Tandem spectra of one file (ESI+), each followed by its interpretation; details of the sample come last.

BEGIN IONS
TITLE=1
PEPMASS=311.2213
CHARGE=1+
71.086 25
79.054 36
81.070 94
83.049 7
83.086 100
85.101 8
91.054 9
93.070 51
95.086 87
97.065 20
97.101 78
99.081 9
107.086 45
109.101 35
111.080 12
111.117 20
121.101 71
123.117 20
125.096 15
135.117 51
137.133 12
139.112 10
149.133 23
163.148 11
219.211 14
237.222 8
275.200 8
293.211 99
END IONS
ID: Fragment formulas: 293.211 C18H29O3+, 83.086 C6H11+. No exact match. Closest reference: FA 18:2;O ([M+H]+ 297.2424), shifted by +13.9793 (+O -H2). (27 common, 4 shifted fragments) Likely C18H30O4, observed as [M+H]+. Probably CH2 oxidized to a carbonyl; the site is not known. The scaffold is a hypothesis. Elutes at 11.7 min.

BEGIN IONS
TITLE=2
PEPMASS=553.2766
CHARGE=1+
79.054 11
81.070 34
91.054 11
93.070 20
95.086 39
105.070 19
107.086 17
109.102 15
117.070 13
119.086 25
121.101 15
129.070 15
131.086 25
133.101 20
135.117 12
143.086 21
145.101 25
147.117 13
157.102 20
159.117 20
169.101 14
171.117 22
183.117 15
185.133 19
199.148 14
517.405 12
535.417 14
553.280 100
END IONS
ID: Fragments: 145.101 C11H13+, 131.086 C10H11+, 95.086 C7H11+, 81.070 C6H9+. Ion C30H42NaO8+; neutral C30H42O8, RDBE 10; structure open. Elutes at 11.8 min.

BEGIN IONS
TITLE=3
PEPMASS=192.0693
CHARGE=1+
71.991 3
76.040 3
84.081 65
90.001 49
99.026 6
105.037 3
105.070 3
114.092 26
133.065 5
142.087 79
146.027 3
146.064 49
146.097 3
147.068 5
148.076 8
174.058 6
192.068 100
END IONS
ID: Main product ions: 146.064 C6H12NOS+, 142.087 C7H12NO2+, 114.092 C6H12NO+, 99.026 C5H7S+, 90.001 C2H4NOS+, 84.081 C5H10N+. Ion C7H14NO3S+, likely [M+H]+ of C7H13NO3S; structure open. Class: Carboxylic acids and derivatives. Elutes at 11.9 min.

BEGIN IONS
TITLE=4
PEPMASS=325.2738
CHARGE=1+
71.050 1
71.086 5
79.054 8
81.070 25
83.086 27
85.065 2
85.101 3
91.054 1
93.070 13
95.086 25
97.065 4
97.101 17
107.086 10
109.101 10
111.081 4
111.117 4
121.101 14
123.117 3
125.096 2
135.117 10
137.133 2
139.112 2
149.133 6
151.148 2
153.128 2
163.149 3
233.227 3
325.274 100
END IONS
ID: Fragment formulas: 83.086 C6H11+, 81.070 C6H9+. The ion is C20H37O3+. Class: Glycerolipids. Elutes at 12.2 min.

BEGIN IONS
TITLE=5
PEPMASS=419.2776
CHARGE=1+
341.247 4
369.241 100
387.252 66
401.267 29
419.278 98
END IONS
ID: Peaks explained: 401.267 C23H38NaO4+, 387.252 C22H36NaO4+. Ion C23H40NaO5+, likely [M+Na]+ of C23H40O5; structure open. Class: Fatty Acyls. Elutes at 12.4 min.

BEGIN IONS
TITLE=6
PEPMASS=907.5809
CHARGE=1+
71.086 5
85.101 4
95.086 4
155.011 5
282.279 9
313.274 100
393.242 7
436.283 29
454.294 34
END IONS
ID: Assigned ions: 454.294 C21H45NO7P+, 436.283 C21H43NO6P+, 313.274 C19H37O3+, 282.279 C18H36NO+, 155.011 C3H8O5P+, 71.086 C5H11+. The ion is C42H89N2O14P2+. Class: Glycerophospholipids. Elutes at 12.8 min.

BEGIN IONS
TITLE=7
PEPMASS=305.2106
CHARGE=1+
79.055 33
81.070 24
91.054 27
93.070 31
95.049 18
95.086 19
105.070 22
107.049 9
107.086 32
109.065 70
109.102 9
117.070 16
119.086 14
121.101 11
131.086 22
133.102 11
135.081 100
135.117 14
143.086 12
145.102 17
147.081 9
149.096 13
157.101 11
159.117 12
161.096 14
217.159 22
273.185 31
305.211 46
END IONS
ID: Assigned ions: 135.081 C9H11O+, 109.065 C7H9O+, 107.086 C8H11+, 79.055 C6H7+. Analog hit: nandrolone | CC12CCC3C4=C(CCC3C1CCC2O)CC(=O)CC4 | [M+H]+ | delta +30.0106 | +CH2O. (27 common, 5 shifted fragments) So [M+H]+ of C19H28O3. The link is tentative. Elutes at 12.8 min.

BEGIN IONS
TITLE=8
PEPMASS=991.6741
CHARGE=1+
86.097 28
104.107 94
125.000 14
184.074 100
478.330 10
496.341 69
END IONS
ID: Fragment formulas: 184.074 C5H15NO4P+, 125.000 C2H6O4P+, 104.107 C5H14NO+, 86.097 C5H12N+. The ion is C48H101N2O14P2+. Class: Glycerophospholipids. Elutes at 12.8 min.

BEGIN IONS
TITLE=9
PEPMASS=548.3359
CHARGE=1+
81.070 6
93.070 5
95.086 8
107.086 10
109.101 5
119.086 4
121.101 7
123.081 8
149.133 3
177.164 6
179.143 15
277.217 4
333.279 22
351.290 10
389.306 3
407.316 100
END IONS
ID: Peaks explained: 407.316 C25H43O4+, 351.290 C22H39O3+, 333.279 C22H37O2+, 179.143 C12H19O+, 123.081 C8H11O+, 107.086 C8H11+. The ion is C27H51NO8P+. Class: Glycerophospholipids. Elutes at 13.1 min.

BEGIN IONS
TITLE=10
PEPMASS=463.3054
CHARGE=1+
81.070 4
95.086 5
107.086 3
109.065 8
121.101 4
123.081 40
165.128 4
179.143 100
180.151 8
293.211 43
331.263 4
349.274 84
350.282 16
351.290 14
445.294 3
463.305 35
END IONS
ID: Peaks explained: 349.274 C22H37O3+, 293.211 C18H29O3+, 179.143 C12H19O+, 123.081 C8H11O+. The ion is C27H43O6+. Class: Fatty Acyls. Elutes at 13.1 min.

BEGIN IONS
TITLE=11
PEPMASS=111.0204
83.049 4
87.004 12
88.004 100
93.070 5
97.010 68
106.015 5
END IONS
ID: Unknown. Elutes at 13.5 min.

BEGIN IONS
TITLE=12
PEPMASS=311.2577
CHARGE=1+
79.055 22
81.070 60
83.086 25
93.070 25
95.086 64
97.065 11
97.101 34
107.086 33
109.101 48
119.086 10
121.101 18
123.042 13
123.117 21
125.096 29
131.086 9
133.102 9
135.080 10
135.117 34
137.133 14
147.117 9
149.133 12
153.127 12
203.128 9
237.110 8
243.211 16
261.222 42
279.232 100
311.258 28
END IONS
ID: Fragment formulas: 279.232 C18H31O2+, 95.086 C7H11+. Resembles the [M+H]+ spectrum of FA 18:2;O (m/z 297.2424); the precursor differs by +CH2. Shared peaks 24, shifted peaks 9. So [M+H]+ of C19H34O3. Probably one more CH2 (methylated form or homolog); the site is not known. Treat the relationship as a lead only. Elutes at 13.7 min.

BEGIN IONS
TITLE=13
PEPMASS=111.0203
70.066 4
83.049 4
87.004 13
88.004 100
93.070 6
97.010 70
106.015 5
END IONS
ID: Not annotated. Elutes at 14.0 min.

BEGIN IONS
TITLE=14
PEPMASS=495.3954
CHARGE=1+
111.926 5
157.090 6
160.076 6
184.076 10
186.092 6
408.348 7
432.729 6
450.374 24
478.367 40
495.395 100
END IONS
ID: Assigned ions: 478.367 C32H48NO2+, 450.374 C31H48NO+, 186.092 C12H12NO+, 184.076 C12H10NO+. Best ion formula, uncertain: C32H51N2O2+. Elutes at 14.6 min.

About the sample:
Organism or sample type: Solanum lycopersicum
Acquired on: Q Exactive
Study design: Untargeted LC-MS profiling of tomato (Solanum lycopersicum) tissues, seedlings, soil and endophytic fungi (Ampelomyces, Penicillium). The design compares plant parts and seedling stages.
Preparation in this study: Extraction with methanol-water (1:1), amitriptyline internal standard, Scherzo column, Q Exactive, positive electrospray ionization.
Sample metadata: material: Skin; method: Scherzo column, positive ESI, Q Exactive; extract: methanol-water (1:1)
Study: Tomato Endophyte Positive Mode
